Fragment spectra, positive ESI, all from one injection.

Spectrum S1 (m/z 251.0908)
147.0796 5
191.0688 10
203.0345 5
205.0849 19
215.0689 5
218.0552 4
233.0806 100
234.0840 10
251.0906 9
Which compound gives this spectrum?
The ion is C13H15O5+. Class: Benzopyrans. Confidence 1.00. RT 5.2 min.
Annotated peaks: m/z 147.0796 C10H11O+; m/z 191.0688 C11H11O3+ (C2H4O2 lost); m/z 203.0345 C11H7O4+ (C2H8O lost); m/z 205.0849 C12H13O3+ (CH2O2 lost); m/z 215.0689 C13H11O3+ (2 H2O lost); m/z 233.0806 C13H13O4+ (H2O lost); m/z 251.0906 C13H15O5+ (precursor)

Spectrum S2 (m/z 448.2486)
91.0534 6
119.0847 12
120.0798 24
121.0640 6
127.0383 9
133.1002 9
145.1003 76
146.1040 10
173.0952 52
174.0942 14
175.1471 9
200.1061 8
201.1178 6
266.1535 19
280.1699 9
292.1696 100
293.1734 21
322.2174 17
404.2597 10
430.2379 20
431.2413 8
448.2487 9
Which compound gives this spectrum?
The ion is C28H34NO4+. Confidence 1.00. RT 5.2 min.
Chance of each structure for C28H33NO4 [M+H]+: arthriniumnin A, CC1=CCC(=O)OC23C(=O)NC(Cc4ccccc4)C2C(C)C(C)=CC3C=CCC(C)C1=O, p=30%; none of these, p=70%
Annotated peaks: m/z 91.0534 C7H7+; m/z 119.0847 C9H11+; m/z 120.0798 C8H10N+; m/z 121.0640 C8H9O+; m/z 127.0383 C6H7O3+; m/z 133.1002 C10H13+; m/z 145.1003 C11H13+; m/z 173.0952 C12H13O+; m/z 175.1471 C13H19+; m/z 200.1061 C13H14NO+; m/z 266.1535 C18H20NO+; m/z 280.1699 C19H22NO+; m/z 292.1696 C20H22NO+; m/z 322.2174 C22H28NO+; m/z 404.2597 C27H34NO2+ (CO2 lost); m/z 430.2379 C28H32NO3+ (H2O lost); m/z 448.2487 C28H34NO4+ (precursor)

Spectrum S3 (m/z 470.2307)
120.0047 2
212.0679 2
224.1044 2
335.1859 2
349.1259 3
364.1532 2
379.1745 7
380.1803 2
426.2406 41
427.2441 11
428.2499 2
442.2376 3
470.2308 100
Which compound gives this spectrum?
The ion is C28H33NNaO4+. This ion alone may not settle the call. Confidence 0.98. RT 5.2 min.
Annotated peaks: m/z 120.0047 C4H3NNaO2+; m/z 212.0679 C11H11NNaO2+; m/z 426.2406 C27H33NNaO2+ (CO2 lost); m/z 470.2308 C28H33NNaO4+ (precursor)

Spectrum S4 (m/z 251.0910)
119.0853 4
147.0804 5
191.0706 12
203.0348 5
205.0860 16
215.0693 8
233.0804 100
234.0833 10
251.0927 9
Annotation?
The ion is C13H15O5+. Class: Benzopyrans. Confidence 1.00. RT 5.3 min.
Annotated peaks: m/z 119.0853 C9H11+; m/z 147.0804 C10H11O+; m/z 191.0706 C11H11O3+ (C2H4O2 lost); m/z 205.0860 C12H13O3+ (CH2O2 lost); m/z 215.0693 C13H11O3+ (2 H2O lost); m/z 233.0804 C13H13O4+ (H2O lost); m/z 251.0927 C13H15O5+ (precursor)

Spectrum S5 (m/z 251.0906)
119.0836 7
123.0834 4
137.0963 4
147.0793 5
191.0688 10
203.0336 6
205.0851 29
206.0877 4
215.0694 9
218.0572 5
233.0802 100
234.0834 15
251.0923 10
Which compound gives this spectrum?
The ion is C13H15O5+. Class: Benzopyrans. Confidence 1.00. RT 5.4 min.
Annotated peaks: m/z 137.0963 C9H13O+; m/z 147.0793 C10H11O+; m/z 191.0688 C11H11O3+ (C2H4O2 lost); m/z 203.0336 C11H7O4+ (C2H8O lost); m/z 205.0851 C12H13O3+ (CH2O2 lost); m/z 215.0694 C13H11O3+ (2 H2O lost); m/z 233.0802 C13H13O4+ (H2O lost); m/z 251.0923 C13H15O5+ (precursor)

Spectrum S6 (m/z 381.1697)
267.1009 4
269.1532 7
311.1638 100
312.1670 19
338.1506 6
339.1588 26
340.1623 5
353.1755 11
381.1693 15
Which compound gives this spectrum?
C23H25O5+; most likely C23H24O5 as [M+H]+. No structure assigned. Confidence 0.93. RT 5.4 min.
Chance of each structure for C23H24O5 [M+H]+: rotiorin, CCC(C)C=C(C)C=CC1=CC2=CC3=C(C(C)=O)C(=O)OC3(C)C(=O)C2=CO1, p=35%; CCC(C)C=C(C)C=CC1=CC2=CC(=O)C3(C)OC(=O)C(C(C)=O)=C3C2=CO1, p=20%; none of these, p=45%
Annotated peaks: m/z 267.1009 C17H15O3+; m/z 269.1532 C18H21O2+; m/z 311.1638 C20H23O3+ (C3H2O2 lost); m/z 339.1588 C21H23O4+ (C2H2O lost); m/z 353.1755 C22H25O4+ (CO lost); m/z 381.1693 C23H25O5+ (precursor)

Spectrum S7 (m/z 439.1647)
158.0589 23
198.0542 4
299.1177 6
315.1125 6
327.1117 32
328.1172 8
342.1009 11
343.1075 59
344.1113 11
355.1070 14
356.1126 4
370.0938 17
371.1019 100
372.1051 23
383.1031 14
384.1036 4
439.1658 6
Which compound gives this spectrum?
C27H23N2O4+; most likely C27H22N2O4 as [M+H]+. No structure assigned. Confidence 0.92. RT 5.4 min.
Chance of each structure for C27H22N2O4 [M+H]+: Quinone C1-1, C=CC(C)(C)c1[nH]c2ccccc2c1C1=C(O)C(=O)C(c2c[nH]c3ccccc23)=C(O)C1=O, p=11%; CC(C)=CCc1ccc2cc(C3=C(O)C(=O)C(c4cc5ccccc5[nH]4)=C(O)C3=O)[nH]c2c1, p=6%; CC(C)=CCn1cc(C2=C(O)C(=O)C(c3c[nH]c4ccccc34)=C(O)C2=O)c2ccccc21, p=6%; C=CC(C)(C)n1cc(C2=C(O)C(=O)C(c3c[nH]c4ccccc34)=C(O)C2=O)c2ccccc21, p=6%; none of these, p=71%
Annotated peaks: m/z 158.0589 C10H8NO+; m/z 198.0542 C12H8NO2+; m/z 299.1177 C20H15N2O+; m/z 315.1125 C20H15N2O2+; m/z 327.1117 C21H15N2O2+; m/z 343.1075 C21H15N2O3+ (C6H8O lost); m/z 355.1070 C22H15N2O3+ (C5H8O lost); m/z 370.0938 C22H14N2O4+•; m/z 371.1019 C22H15N2O4+ (C5H8 lost); m/z 383.1031 C23H15N2O4+ (C4H8 lost); m/z 439.1658 C27H23N2O4+ (precursor)

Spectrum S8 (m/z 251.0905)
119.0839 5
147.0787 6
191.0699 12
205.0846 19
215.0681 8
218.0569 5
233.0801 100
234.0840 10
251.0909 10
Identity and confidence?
The ion is C13H15O5+. Class: Benzopyrans. Confidence 1.00. RT 5.4 min.
Annotated peaks: m/z 119.0839 C9H11+; m/z 147.0787 C10H11O+; m/z 191.0699 C11H11O3+ (C2H4O2 lost); m/z 205.0846 C12H13O3+ (CH2O2 lost); m/z 215.0681 C13H11O3+ (2 H2O lost); m/z 233.0801 C13H13O4+ (H2O lost); m/z 251.0909 C13H15O5+ (precursor)

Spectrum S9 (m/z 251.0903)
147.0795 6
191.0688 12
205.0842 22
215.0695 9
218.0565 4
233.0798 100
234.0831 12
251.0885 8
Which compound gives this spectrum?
The ion is C13H15O5+. Class: Benzopyrans. Confidence 1.00. RT 5.5 min.
Annotated peaks: m/z 147.0795 C10H11O+; m/z 191.0688 C11H11O3+ (C2H4O2 lost); m/z 205.0842 C12H13O3+ (CH2O2 lost); m/z 215.0695 C13H11O3+ (2 H2O lost); m/z 233.0798 C13H13O4+ (H2O lost); m/z 251.0885 C13H15O5+ (precursor)

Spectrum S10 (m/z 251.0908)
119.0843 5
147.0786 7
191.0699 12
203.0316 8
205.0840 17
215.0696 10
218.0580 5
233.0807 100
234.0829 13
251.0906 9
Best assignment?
The ion is C13H15O5+. Class: Benzopyrans. Confidence 1.00. RT 5.5 min.
Annotated peaks: m/z 119.0843 C9H11+; m/z 147.0786 C10H11O+; m/z 191.0699 C11H11O3+ (C2H4O2 lost); m/z 203.0316 C11H7O4+ (C2H8O lost); m/z 205.0840 C12H13O3+ (CH2O2 lost); m/z 215.0696 C13H11O3+ (2 H2O lost); m/z 233.0807 C13H13O4+ (H2O lost); m/z 251.0906 C13H15O5+ (precursor)

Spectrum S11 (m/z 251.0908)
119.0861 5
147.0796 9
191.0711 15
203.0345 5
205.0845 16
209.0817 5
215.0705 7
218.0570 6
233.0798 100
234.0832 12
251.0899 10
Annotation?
The ion is C13H15O5+. Class: Benzopyrans. Confidence 1.00. RT 5.6 min.
Annotated peaks: m/z 119.0861 C9H11+; m/z 147.0796 C10H11O+; m/z 203.0345 C11H7O4+ (C2H8O lost); m/z 205.0845 C12H13O3+ (CH2O2 lost); m/z 215.0705 C13H11O3+ (2 H2O lost); m/z 233.0798 C13H13O4+ (H2O lost); m/z 251.0899 C13H15O5+ (precursor)

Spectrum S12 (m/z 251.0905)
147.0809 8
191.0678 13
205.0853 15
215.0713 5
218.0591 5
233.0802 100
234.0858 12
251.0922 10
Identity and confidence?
The ion is C13H15O5+. Class: Benzopyrans. Confidence 1.00. RT 5.6 min.
Annotated peaks: m/z 147.0809 C10H11O+; m/z 205.0853 C12H13O3+ (CH2O2 lost); m/z 233.0802 C13H13O4+ (H2O lost); m/z 251.0922 C13H15O5+ (precursor)

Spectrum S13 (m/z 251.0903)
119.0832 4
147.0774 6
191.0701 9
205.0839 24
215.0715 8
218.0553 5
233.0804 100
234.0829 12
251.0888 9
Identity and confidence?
The ion is C13H15O5+. Class: Benzopyrans. Confidence 1.00. RT 5.7 min.
Annotated peaks: m/z 191.0701 C11H11O3+ (C2H4O2 lost); m/z 205.0839 C12H13O3+ (CH2O2 lost); m/z 233.0804 C13H13O4+ (H2O lost); m/z 251.0888 C13H15O5+ (precursor)

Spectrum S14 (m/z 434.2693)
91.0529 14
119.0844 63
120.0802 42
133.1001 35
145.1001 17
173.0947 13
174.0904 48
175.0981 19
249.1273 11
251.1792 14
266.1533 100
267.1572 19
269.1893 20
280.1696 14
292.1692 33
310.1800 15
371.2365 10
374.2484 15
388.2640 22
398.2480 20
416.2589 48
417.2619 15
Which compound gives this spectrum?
Tentative composition C28H36NO3+. Confidence 0.78. RT 5.8 min.
Annotated peaks: m/z 91.0529 C7H7+; m/z 119.0844 C9H11+; m/z 120.0802 C8H10N+; m/z 133.1001 C10H13+; m/z 145.1001 C11H13+; m/z 173.0947 C12H13O+; m/z 174.0904 C11H12NO+; m/z 175.0981 C11H13NO+•; m/z 249.1273 C18H17O+; m/z 251.1792 C19H23+; m/z 266.1533 C18H20NO+; m/z 269.1893 C19H25O+; m/z 280.1696 C19H22NO+; m/z 292.1692 C20H22NO+; m/z 310.1800 C20H24NO2+; m/z 371.2365 C27H31O+ (CH5NO2 lost); m/z 374.2484 C26H32NO+ (C2H4O2 lost); m/z 388.2640 C27H34NO+ (CH2O2 lost); m/z 398.2480 C28H32NO+ (2 H2O lost); m/z 416.2589 C28H34NO2+ (H2O lost)

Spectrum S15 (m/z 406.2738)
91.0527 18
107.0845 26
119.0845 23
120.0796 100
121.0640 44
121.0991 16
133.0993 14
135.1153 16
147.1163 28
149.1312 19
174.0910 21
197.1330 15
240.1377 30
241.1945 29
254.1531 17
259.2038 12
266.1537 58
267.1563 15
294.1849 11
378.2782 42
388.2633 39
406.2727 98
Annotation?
Level 4: C27H36NO2+. RT 6.0 min.
Annotated peaks: m/z 91.0527 C7H7+; m/z 107.0845 C8H11+; m/z 119.0845 C9H11+; m/z 120.0796 C8H10N+; m/z 121.0640 C8H9O+; m/z 135.1153 C10H15+; m/z 147.1163 C11H15+; m/z 149.1312 C11H17+; m/z 174.0910 C11H12NO+; m/z 197.1330 C15H17+; m/z 240.1377 C16H18NO+; m/z 241.1945 C18H25+; m/z 254.1531 C17H20NO+; m/z 259.2038 C18H27O+; m/z 266.1537 C18H20NO+; m/z 294.1849 C20H24NO+; m/z 378.2782 C26H36NO+ (CO lost); m/z 388.2633 C27H34NO+ (H2O lost); m/z 406.2727 C27H36NO2+ (precursor)

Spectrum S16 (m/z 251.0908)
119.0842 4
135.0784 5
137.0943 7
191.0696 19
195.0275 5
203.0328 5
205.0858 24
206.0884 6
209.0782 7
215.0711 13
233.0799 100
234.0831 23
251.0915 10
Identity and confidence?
The ion is C13H15O5+. Class: Benzopyrans. Confidence 1.00. RT 6.2 min.
Annotated peaks: m/z 119.0842 C9H11+; m/z 137.0943 C9H13O+; m/z 191.0696 C11H11O3+ (C2H4O2 lost); m/z 195.0275 C9H7O5+ (C4H8 lost); m/z 203.0328 C11H7O4+ (C2H8O lost); m/z 205.0858 C12H13O3+ (CH2O2 lost); m/z 233.0799 C13H13O4+ (H2O lost); m/z 251.0915 C13H15O5+ (precursor)

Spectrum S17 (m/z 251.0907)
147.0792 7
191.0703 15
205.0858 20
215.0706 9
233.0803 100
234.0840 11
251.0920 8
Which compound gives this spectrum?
The ion is C13H15O5+. Class: Benzopyrans. Confidence 1.00. RT 6.3 min.
Annotated peaks: m/z 147.0792 C10H11O+; m/z 191.0703 C11H11O3+ (C2H4O2 lost); m/z 205.0858 C12H13O3+ (CH2O2 lost); m/z 215.0706 C13H11O3+ (2 H2O lost); m/z 233.0803 C13H13O4+ (H2O lost); m/z 251.0920 C13H15O5+ (precursor)

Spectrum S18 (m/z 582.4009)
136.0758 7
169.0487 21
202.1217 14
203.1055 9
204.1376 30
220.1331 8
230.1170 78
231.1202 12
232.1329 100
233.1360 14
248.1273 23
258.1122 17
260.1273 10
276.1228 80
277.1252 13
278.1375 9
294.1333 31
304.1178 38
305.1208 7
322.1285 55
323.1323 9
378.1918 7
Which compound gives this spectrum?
Unknown. RT 6.3 min.

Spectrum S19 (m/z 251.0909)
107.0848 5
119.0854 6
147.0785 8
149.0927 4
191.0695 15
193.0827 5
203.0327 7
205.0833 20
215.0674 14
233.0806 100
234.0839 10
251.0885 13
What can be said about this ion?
Neutral formula C13H14O5 ([M+H]+); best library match Citrinin, SMILES CC1=C2C(=COC(C)C2C)C(O)=C(C(=O)O)C1=O. The isomer CC1=c2c(C)c(O)c(C(=O)O)c(O)c2=COC1C fits about as well. Belongs to Benzopyrans. RT 6.3 min.
Annotated peaks: m/z 107.0848 C8H11+; m/z 119.0854 C9H11+; m/z 191.0695 C11H11O3+ (C2H4O2 lost); m/z 203.0327 C11H7O4+ (C2H8O lost); m/z 233.0806 C13H13O4+ (H2O lost); m/z 251.0885 C13H15O5+ (precursor)

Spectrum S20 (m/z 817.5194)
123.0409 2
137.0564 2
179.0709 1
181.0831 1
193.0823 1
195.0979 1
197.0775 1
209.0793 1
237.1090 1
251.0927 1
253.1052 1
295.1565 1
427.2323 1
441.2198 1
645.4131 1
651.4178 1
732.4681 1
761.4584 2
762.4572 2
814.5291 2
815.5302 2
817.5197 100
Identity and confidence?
No annotation. RT 6.7 min.

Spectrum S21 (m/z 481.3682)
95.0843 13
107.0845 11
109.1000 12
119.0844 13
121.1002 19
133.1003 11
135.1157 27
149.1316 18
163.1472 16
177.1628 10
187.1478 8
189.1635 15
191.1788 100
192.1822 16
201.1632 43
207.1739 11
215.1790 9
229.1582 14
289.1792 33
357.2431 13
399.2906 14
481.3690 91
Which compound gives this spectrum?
The ion is C32H49O3+. Class: Prenol lipids. Confidence 1.00. RT 6.7 min.
Annotated peaks: m/z 95.0843 C7H11+; m/z 107.0845 C8H11+; m/z 109.1000 C8H13+; m/z 119.0844 C9H11+; m/z 121.1002 C9H13+; m/z 133.1003 C10H13+; m/z 135.1157 C10H15+; m/z 149.1316 C11H17+; m/z 163.1472 C12H19+; m/z 177.1628 C13H21+; m/z 187.1478 C14H19+; m/z 189.1635 C14H21+; m/z 191.1788 C14H23+; m/z 201.1632 C15H21+; m/z 207.1739 C14H23O+; m/z 215.1790 C16H23+; m/z 229.1582 C16H21O+; m/z 289.1792 C18H25O3+; m/z 357.2431 C23H33O3+; m/z 399.2906 C26H39O3+ (C6H10 lost); m/z 481.3690 C32H49O3+ (precursor)

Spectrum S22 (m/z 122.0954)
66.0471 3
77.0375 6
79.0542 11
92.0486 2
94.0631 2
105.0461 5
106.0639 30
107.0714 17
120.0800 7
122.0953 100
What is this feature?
The ion is C8H12N+. Confidence 0.92. RT 7.8 min.
Annotated peaks: m/z 77.0375 C6H5+ (C2H7N lost); m/z 79.0542 C6H7+ (C2H5N lost); m/z 92.0486 C6H6N+ (C2H6 lost); m/z 106.0639 C7H8N+ (CH4 lost); m/z 107.0714 C7H9N+•; m/z 122.0953 C8H12N+ (precursor)

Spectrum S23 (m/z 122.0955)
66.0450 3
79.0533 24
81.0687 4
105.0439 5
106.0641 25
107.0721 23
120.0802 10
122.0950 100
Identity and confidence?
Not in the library, but it fragments like 3,5-Dimethylpyridine (Cc1cncc(C)c1) offset by +14.0157 = +CH2. Likely C8H11N, observed as [M+H]+. Reads as one more CH2 (methylated form or homolog). The link is tentative. RT 8.3 min.
Annotated peaks: m/z 79.0533 C6H7+ (C2H5N lost); m/z 81.0687 C6H9+ (C2H3N lost); m/z 106.0641 C7H8N+ (CH4 lost); m/z 107.0721 C7H9N+•; m/z 122.0950 C8H12N+ (precursor)

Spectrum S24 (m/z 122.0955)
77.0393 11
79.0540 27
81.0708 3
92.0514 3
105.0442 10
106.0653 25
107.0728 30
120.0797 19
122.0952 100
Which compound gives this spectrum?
The ion is C8H12N+. Confidence 0.92. RT 8.3 min.
Annotated peaks: m/z 77.0393 C6H5+ (C2H7N lost); m/z 79.0540 C6H7+ (C2H5N lost); m/z 81.0708 C6H9+ (C2H3N lost); m/z 106.0653 C7H8N+ (CH4 lost); m/z 107.0728 C7H9N+•; m/z 122.0952 C8H12N+ (precursor)

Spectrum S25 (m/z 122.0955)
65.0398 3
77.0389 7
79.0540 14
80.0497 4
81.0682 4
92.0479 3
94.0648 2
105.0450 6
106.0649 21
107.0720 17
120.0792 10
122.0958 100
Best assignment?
The ion is C8H12N+. Confidence 0.92. RT 8.4 min.
Annotated peaks: m/z 77.0389 C6H5+ (C2H7N lost); m/z 79.0540 C6H7+ (C2H5N lost); m/z 80.0497 C5H6N+ (C3H6 lost); m/z 92.0479 C6H6N+ (C2H6 lost); m/z 94.0648 C6H8N+ (C2H4 lost); m/z 106.0649 C7H8N+ (CH4 lost); m/z 107.0720 C7H9N+•; m/z 122.0958 C8H12N+ (precursor)

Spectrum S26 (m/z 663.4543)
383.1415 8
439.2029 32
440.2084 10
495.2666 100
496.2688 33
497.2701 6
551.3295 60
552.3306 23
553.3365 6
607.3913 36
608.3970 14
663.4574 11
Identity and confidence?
[M+H]+, C42H63O4P, CC(C)(C)c1ccc(OP(=O)(Oc2ccc(C(C)(C)C)cc2C(C)(C)C)Oc2ccc(C(C)(C)C)cc2C(C)(C)C)c(C(C)(C)C)c1, Tris(2,4-di-tert-butylphenyl)phosphate [level 2]. Class: Organic acids and derivatives > Organic phosphoric acids and derivatives. RT 8.6 min.
Annotated peaks: m/z 383.1415 C22H24O4P+; m/z 439.2029 C26H32O4P+; m/z 495.2666 C30H40O4P+; m/z 551.3295 C34H48O4P+; m/z 607.3913 C38H56O4P+ (C4H8 lost); m/z 663.4574 C42H64O4P+ (precursor)

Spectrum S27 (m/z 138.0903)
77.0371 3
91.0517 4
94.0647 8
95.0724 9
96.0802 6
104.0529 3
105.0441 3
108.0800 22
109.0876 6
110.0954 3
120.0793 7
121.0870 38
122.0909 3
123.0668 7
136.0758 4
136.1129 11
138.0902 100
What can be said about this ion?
C8H12NO+; most likely C8H11NO as [M+H]+. No structure assigned. Confidence 0.90. RT 9.1 min.
Annotated peaks: m/z 77.0371 C6H5+ (C2H7NO lost); m/z 94.0647 C6H8N+ (C2H4O lost); m/z 96.0802 C6H10N+ (C2H2O lost); m/z 108.0800 C7H10N+ (CH2O lost); m/z 110.0954 C7H12N+ (CO lost); m/z 120.0793 C8H10N+ (H2O lost); m/z 121.0870 C8H11N+•; m/z 123.0668 C7H9NO+•; m/z 138.0902 C8H12NO+ (precursor)

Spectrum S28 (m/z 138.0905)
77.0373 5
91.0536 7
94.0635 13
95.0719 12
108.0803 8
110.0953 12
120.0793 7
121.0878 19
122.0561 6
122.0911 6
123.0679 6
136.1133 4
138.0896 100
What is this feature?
C8H12NO+; most likely C8H11NO as [M+H]+. No structure assigned. Confidence 0.89. RT 9.2 min.
Annotated peaks: m/z 77.0373 C6H5+ (C2H7NO lost); m/z 91.0536 C7H7+ (CH5NO lost); m/z 94.0635 C6H8N+ (C2H4O lost); m/z 108.0803 C7H10N+ (CH2O lost); m/z 110.0953 C7H12N+ (CO lost); m/z 120.0793 C8H10N+ (H2O lost); m/z 121.0878 C8H11N+•; m/z 123.0679 C7H9NO+•; m/z 138.0896 C8H12NO+ (precursor)

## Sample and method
Organism: Aspergillus terreus
Instrument: impact HD
Preparation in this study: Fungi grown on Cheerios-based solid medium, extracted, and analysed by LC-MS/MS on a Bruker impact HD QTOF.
Material: fungal culture extract
Medium: Cheerios-based medium
Project: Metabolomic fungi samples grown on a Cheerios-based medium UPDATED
